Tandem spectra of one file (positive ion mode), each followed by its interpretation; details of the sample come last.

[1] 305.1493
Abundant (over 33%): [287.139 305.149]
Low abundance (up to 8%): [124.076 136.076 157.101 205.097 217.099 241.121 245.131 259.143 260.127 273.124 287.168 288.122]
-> The ion is C16H21N2O4+. Confidence 0.99. RT 4.0 min.

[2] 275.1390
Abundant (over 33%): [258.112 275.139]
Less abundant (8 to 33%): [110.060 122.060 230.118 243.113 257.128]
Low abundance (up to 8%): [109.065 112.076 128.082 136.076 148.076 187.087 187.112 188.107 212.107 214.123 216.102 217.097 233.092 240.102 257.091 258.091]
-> The ion is C15H19N2O3+. Confidence 1.00. RT 4.1 min.

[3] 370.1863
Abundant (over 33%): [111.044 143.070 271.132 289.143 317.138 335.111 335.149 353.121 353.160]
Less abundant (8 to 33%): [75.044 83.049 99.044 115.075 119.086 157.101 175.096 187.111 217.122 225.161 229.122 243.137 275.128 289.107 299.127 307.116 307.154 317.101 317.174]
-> Likely formula C18H24O7 ([M+NH4]+, ion C18H28NO7+). Confidence 0.96. RT 4.1 min.

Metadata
Source given for the study: environmental samples
Mass spectrometer: Q Exactive
Extract: solid phase extraction (PPL), methanol
Method: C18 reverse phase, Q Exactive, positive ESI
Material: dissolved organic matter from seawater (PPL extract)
Project: Lab ETNP 2017 and 2018
Tags: DOM, marine metabolomes
